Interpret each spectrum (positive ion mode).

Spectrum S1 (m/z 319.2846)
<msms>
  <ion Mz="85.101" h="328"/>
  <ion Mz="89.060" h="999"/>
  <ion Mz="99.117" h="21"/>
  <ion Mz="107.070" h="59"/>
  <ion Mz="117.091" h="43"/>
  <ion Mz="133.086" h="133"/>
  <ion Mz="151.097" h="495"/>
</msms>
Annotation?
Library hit: Triethylene Glycol Monododecyl Ether; C18H38O4; [M+H]+; CCCCCCCCCCCCOCCOCCOCCO. Chain, branch and double-bond positions are not determined. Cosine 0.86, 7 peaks. RT 10.9 min.
Peaks: 151.097 C6H15O4+ | 107.070 C4H11O3+ | 99.117 C7H15+ | 85.101 C6H13+

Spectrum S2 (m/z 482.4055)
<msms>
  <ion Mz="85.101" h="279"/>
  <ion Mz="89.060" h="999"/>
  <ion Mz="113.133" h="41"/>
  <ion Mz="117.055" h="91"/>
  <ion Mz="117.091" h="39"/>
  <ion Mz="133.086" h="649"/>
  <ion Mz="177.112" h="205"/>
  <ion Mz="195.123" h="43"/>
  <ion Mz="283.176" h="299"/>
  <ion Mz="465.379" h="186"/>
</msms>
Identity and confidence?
C25H56NO7+; most likely C25H52O7 as [M+NH4]+. No structure assigned. Likely class: Organooxygen compounds. RT 10.9 min.
Peaks: 465.379 C25H53O7+ | 283.176 C12H27O7+ | 195.123 C8H19O5+ | 117.055 C5H9O3+ | 113.133 C8H17+ | 85.101 C6H13+
Possible structures for C25H52O7 [M+NH4]+ (probability): CCCCCCCCCCCCCOCCOCCOCCOCCOCCOCCO (0.30) | CC(C)CCCCCCCCCCOCCOCCOCCOCCOCCOCCO (0.09) | not listed (0.61)

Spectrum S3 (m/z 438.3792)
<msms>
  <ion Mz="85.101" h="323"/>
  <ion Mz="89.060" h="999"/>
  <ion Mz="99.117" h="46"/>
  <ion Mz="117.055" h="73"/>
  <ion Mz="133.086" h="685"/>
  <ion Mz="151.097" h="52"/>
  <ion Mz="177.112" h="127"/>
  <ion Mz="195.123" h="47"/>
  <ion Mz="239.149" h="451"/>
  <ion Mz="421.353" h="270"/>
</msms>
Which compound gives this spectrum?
C23H52NO6+; most likely C23H48O6 as [M+NH4]+. No structure assigned. Likely class: Organooxygen compounds. RT 10.9 min.
Peaks: 421.353 C23H49O6+ | 239.149 C10H23O6+ | 195.123 C8H19O5+ | 151.097 C6H15O4+ | 117.055 C5H9O3+ | 99.117 C7H15+ | 85.101 C6H13+
Possible structures for C23H48O6 [M+NH4]+ (probability): 2-[2-[2-[2-(2-tridecoxyethoxy)ethoxy]ethoxy]ethoxy]ethanol, CCCCCCCCCCCCCOCCOCCOCCOCCOCCO (0.30) | not listed (0.70)

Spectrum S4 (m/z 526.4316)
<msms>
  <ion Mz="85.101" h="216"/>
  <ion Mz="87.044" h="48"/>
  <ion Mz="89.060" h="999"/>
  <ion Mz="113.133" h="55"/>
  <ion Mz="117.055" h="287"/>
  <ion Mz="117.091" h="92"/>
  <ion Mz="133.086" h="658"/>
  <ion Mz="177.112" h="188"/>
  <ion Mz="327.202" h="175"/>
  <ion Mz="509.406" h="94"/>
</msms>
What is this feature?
C27H60NO8+; most likely C27H56O8 as [M+NH4]+. No structure assigned. Likely class: Organooxygen compounds. RT 10.9 min.
Peaks: 509.406 C27H57O8+ | 327.202 C14H31O8+ | 117.091 C6H13O2+ | 117.055 C5H9O3+ | 113.133 C8H17+ | 87.044 C4H7O2+ | 85.101 C6H13+
Possible structures for C27H56O8 [M+NH4]+ (probability): CCCCCCCCCCCCCOCCOCCOCCOCCOCCOCCOCCO (0.19) | CCCCCCCCCCCC(C)OCCOCCOCCOCCOCCOCCOCCO (in silico) (0.10) | not listed (0.71)

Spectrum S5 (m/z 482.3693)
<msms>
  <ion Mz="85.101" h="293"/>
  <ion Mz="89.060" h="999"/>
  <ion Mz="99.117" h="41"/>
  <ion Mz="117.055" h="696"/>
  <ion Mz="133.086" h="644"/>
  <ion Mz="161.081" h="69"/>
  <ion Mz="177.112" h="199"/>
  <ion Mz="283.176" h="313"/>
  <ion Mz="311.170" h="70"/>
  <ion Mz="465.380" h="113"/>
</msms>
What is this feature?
C24H52NO8+; most likely C24H48O8 as [M+NH4]+. No structure assigned. Likely class: Carboxylic acids and derivatives. RT 10.9 min.
Peaks: 311.170 C13H27O8+ | 283.176 C12H27O7+ | 177.112 C8H17O4+ | 161.081 C7H13O4+ | 117.055 C5H9O3+ | 99.117 C7H15+ | 89.060 C4H9O2+ | 85.101 C6H13+
Possible structures for C24H48O8 [M+NH4]+ (probability): CCCCCCCCCCCOCCOCCOCCOCCOCCOCC(=O)OC (in silico) (0.17) | not listed (0.83)

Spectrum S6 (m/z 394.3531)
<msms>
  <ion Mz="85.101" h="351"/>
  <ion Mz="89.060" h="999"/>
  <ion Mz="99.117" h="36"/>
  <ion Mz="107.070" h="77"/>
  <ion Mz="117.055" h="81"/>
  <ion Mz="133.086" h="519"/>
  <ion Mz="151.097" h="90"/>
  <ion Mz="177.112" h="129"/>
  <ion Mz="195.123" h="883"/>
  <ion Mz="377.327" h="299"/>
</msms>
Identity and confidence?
C21H48NO5+; most likely C21H44O5 as [M+NH4]+. No structure assigned. Likely class: Organooxygen compounds. RT 10.9 min.
Peaks: 377.327 C21H45O5+ | 195.123 C8H19O5+ | 151.097 C6H15O4+ | 117.055 C5H9O3+ | 107.070 C4H11O3+ | 85.101 C6H13+
Possible structures for C21H44O5 [M+NH4]+ (probability): 2-[2-[2-(2-tridecoxyethoxy)ethoxy]ethoxy]ethanol, CCCCCCCCCCCCCOCCOCCOCCOCCO (0.39) | 2-[2-[2-[2-(11-methyldodecoxy)ethoxy]ethoxy]ethoxy]ethanol, CC(C)CCCCCCCCCCOCCOCCOCCOCCO (0.11) | CCCCCCCCCC(C)CCOCCOCCOCCOCCO (in silico) (0.03) | not listed (0.47)

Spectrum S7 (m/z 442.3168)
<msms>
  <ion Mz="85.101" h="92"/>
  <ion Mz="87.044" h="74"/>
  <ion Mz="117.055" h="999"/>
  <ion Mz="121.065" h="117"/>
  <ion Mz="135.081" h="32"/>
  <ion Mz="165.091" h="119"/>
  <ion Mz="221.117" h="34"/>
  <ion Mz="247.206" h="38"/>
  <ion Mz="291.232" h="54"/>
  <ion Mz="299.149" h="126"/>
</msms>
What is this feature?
The ion is C24H44NO6+. Likely class: Phenol ethers. RT 11.0 min.
Peaks: 299.149 C15H23O6+ | 291.232 C19H31O2+ | 165.091 C10H13O2+ | 121.065 C8H9O+ | 117.055 C5H9O3+ | 87.044 C4H7O2+ | 85.101 C6H13+

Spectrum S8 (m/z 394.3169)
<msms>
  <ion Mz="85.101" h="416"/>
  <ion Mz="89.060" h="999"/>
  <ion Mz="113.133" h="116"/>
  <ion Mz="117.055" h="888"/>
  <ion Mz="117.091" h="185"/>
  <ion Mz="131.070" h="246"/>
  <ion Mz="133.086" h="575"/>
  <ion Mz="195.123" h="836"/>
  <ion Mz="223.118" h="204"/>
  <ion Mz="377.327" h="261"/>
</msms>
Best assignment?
C20H44NO6+; most likely C20H40O6 as [M+NH4]+. No structure assigned. Likely class: Carboxylic acids and derivatives. RT 11.0 min.
Peaks: 223.118 C9H19O6+ | 195.123 C8H19O5+ | 131.070 C6H11O3+ | 117.091 C6H13O2+ | 117.055 C5H9O3+ | 113.133 C8H17+ | 89.060 C4H9O2+ | 85.101 C6H13+
Possible structures for C20H40O6 [M+NH4]+ (probability): CCCCCCCCCCCOCCOCCOCCOCC(=O)OC (in silico) (0.12) | not listed (0.88)

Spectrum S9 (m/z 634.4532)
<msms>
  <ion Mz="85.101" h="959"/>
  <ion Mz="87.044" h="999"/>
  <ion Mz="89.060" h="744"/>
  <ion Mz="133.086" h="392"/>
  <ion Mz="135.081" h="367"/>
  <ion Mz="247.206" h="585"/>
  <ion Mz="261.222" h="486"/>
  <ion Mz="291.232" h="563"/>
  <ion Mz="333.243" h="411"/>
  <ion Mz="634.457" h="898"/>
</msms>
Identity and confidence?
Nonoxynol-9, CCCCCCCCCc1ccc(OCCOCCOCCOCCOCCOCCOCCOCCOCCO)cc1 or a close isomer (C33H60O10, [M+NH4]+). RT 11.0 min.
Peaks: 634.457 precursor | 333.243 C21H33O3+ | 291.232 C19H31O2+ | 261.222 C18H29O+ | 247.206 C17H27O+ | 135.081 C9H11O+ | 89.060 C4H9O2+ | 87.044 C4H7O2+ | 85.101 C6H13+
Possible structures for C33H60O10 [M+NH4]+ (probability): Nonoxynol-9, CCCCCCCCCc1ccc(OCCOCCOCCOCCOCCOCCOCCOCCOCCO)cc1 (0.10) | not listed (0.90)

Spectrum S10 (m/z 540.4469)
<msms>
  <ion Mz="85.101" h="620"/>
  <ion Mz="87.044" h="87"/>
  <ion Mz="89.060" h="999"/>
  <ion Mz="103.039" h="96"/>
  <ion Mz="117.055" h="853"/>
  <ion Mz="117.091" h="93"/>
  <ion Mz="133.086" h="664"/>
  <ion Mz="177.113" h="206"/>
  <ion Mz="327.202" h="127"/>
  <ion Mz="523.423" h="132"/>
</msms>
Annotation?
C28H62NO8+; most likely C28H58O8 as [M+NH4]+. No structure assigned. Likely class: Organooxygen compounds. RT 11.0 min.
Peaks: 327.202 C14H31O8+ | 117.091 C6H13O2+ | 117.055 C5H9O3+ | 103.039 C4H7O3+ | 87.044 C4H7O2+ | 85.101 C6H13+

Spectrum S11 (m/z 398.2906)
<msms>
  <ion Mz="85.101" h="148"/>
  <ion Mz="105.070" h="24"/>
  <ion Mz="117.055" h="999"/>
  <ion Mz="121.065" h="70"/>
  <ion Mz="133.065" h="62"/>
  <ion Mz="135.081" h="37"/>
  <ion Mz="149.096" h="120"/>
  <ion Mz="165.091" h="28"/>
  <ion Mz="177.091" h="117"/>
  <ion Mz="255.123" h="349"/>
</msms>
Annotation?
The ion is C22H40NO5+. Likely class: Phenol ethers. RT 11.0 min.
Peaks: 255.123 C13H19O5+ | 177.091 C11H13O2+ | 149.096 C10H13O+ | 133.065 C9H9O+ | 121.065 C8H9O+ | 117.055 C5H9O3+ | 85.101 C6H13+

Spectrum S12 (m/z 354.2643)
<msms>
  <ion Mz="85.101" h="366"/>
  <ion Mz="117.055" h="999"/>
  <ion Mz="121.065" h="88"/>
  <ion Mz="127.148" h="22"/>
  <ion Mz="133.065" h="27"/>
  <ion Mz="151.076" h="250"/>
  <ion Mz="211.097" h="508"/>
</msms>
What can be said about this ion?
The ion is C20H36NO4+. RT 11.0 min.
Peaks: 211.097 C11H15O4+ | 151.076 C9H11O2+ | 121.065 C8H9O+ | 117.055 C5H9O3+ | 85.101 C6H13+

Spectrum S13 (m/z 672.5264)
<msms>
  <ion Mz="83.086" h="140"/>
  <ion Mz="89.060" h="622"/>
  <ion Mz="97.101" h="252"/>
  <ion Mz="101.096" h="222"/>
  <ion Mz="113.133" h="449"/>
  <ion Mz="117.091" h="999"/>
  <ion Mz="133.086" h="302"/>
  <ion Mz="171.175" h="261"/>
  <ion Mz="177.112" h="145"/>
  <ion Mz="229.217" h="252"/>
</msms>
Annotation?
C34H74NO11+; most likely C34H70O11 as [M+NH4]+. No structure assigned. Likely class: Organooxygen compounds. RT 11.1 min.
Peaks: 229.217 C14H29O2+ | 177.112 C8H17O4+ | 171.175 C11H23O+ | 117.091 C6H13O2+ | 113.133 C8H17+ | 101.096 C6H13O+ | 97.101 C7H13+ | 89.060 C4H9O2+ | 83.086 C6H11+
Possible structures for C34H70O11 [M+NH4]+ (probability): CCCCCCCCOCC(C)OCC(C)OCC(C)OCC(C)OCC(C)OCC(C)OCCOCCOCCOCCO (in silico) (0.19) | not listed (0.81)

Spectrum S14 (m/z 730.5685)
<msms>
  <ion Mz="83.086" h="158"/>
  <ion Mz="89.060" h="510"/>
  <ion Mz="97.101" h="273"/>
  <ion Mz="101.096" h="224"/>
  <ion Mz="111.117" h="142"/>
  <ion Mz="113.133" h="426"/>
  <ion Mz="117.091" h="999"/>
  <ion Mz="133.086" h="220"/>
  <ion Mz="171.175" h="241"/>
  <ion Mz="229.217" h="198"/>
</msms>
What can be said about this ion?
C37H80NO12+; most likely C37H76O12 as [M+NH4]+. No structure assigned. Likely class: Organooxygen compounds. RT 11.3 min.
Peaks: 229.217 C14H29O2+ | 171.175 C11H23O+ | 117.091 C6H13O2+ | 113.133 C8H17+ | 111.117 C8H15+ | 101.096 C6H13O+ | 97.101 C7H13+ | 89.060 C4H9O2+ | 83.086 C6H11+
Possible structures for C37H76O12 [M+NH4]+ (probability): CCCCCCCCOCC(C)OCC(C)OCC(C)OCC(C)OCC(C)OCC(C)OCC(C)OCCOCCOCCOCCO (in silico) (0.15) | not listed (0.85)

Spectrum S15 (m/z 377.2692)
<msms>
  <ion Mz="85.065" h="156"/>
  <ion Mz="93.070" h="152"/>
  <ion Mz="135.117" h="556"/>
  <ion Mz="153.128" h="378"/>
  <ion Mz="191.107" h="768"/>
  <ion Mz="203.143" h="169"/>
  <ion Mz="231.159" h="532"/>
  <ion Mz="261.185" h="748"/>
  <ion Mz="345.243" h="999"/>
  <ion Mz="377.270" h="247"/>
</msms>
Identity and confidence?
The ion is C23H37O4+. RT 11.3 min.
Peaks: 377.270 precursor | 345.243 C22H33O3+ | 261.185 C17H25O2+ | 231.159 C12H23O4+ | 203.143 C14H19O+ | 191.107 C12H15O2+ | 153.128 C10H17O+ | 135.117 C10H15+ | 93.070 C7H9+ | 85.065 C5H9O+

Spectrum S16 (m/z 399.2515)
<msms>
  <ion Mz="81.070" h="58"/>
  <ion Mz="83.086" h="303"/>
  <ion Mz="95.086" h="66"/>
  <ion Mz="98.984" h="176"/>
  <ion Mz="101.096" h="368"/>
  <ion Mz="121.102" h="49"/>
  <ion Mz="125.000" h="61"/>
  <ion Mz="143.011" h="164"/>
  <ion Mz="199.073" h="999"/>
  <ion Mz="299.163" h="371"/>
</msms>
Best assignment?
[M+H]+ of C18H39O7P. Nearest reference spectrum Tri(butoxyethyl)phosphate, C(COP(=O)(OCCOCCCC)OCCOCCCC)OCCCC; the fit is partial, so an isomer is as likely. (Organic acids and derivatives / Organic phosphoric acids and derivatives). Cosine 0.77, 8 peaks. RT 11.6 min.
Peaks: 299.163 C12H28O6P+ | 199.073 C6H16O5P+ | 143.011 C2H8O5P+ | 125.000 C2H6O4P+ | 101.096 C6H13O+ | 98.984 H4O4P+ | 83.086 C6H11+

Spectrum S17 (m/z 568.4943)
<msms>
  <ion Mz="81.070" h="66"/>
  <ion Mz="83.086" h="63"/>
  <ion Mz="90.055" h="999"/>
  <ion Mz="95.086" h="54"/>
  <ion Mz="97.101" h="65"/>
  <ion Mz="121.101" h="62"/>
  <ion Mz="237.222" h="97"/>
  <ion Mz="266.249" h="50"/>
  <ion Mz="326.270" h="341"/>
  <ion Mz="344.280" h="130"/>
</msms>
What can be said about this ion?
The ion is C34H66NO5+. Likely class: Carboxylic acids and derivatives. RT 12.3 min.
Peaks: 344.280 C19H38NO4+ | 326.270 C19H36NO3+ | 266.249 C17H32NO+ | 237.222 C16H29O+ | 121.101 C9H13+ | 97.101 C7H13+ | 95.086 C7H11+ | 90.055 C3H8NO2+ | 83.086 C6H11+ | 81.070 C6H9+

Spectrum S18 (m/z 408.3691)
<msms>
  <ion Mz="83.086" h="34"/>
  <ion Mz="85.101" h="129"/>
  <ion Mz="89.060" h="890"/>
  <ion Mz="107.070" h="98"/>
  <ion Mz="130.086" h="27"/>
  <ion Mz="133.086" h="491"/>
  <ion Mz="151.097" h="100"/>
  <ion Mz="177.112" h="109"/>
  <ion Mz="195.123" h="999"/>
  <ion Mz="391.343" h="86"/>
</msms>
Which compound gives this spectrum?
C22H50NO5+; most likely C22H46O5 as [M+NH4]+. No structure assigned. Likely class: Organooxygen compounds. RT 12.3 min.
Peaks: 391.343 C22H47O5+ | 195.123 C8H19O5+ | 151.097 C6H15O4+ | 107.070 C4H11O3+ | 85.101 C6H13+
Possible structures for C22H46O5 [M+NH4]+ (probability): 2-[2-[2-(2-tetradecoxyethoxy)ethoxy]ethoxy]ethanol, CCCCCCCCCCCCCCOCCOCCOCCOCCO (0.61) | not listed (0.39)

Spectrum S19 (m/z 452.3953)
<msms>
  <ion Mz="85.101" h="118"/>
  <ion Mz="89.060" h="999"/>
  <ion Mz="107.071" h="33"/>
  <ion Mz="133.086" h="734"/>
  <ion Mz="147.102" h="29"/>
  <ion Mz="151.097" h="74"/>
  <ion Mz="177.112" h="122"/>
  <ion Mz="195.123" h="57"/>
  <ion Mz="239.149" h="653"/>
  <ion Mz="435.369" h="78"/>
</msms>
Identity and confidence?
C24H54NO6+; most likely C24H50O6 as [M+NH4]+. No structure assigned. Likely class: Organooxygen compounds. RT 12.5 min.
Peaks: 435.369 C24H51O6+ | 239.149 C10H23O6+ | 195.123 C8H19O5+ | 151.097 C6H15O4+ | 85.101 C6H13+
Possible structures for C24H50O6 [M+NH4]+ (probability): CCCCCCCCCCCCCCOCCOCCOCCOCCOCCO (0.55) | not listed (0.45)

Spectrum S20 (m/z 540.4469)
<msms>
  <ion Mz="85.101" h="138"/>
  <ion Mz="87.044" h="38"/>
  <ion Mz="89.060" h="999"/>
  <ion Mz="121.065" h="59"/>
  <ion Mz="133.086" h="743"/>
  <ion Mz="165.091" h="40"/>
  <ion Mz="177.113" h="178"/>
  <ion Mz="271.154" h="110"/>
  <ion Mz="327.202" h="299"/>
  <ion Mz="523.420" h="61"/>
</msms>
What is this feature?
C28H62NO8+; most likely C28H58O8 as [M+NH4]+. No structure assigned. Likely class: Organooxygen compounds. RT 12.7 min.
Peaks: 523.420 C28H59O8+ | 327.202 C14H31O8+ | 271.154 C14H23O5+ | 121.065 C8H9O+ | 85.101 C6H13+
Possible structures for C28H58O8 [M+NH4]+ (probability): CCCCCCCCCCCCCCOCCOCCOCCOCCOCCOCCOCCO (0.56) | not listed (0.44)

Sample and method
Source given for the study: environmental samples
Acquired on: Q Exactive
Sample: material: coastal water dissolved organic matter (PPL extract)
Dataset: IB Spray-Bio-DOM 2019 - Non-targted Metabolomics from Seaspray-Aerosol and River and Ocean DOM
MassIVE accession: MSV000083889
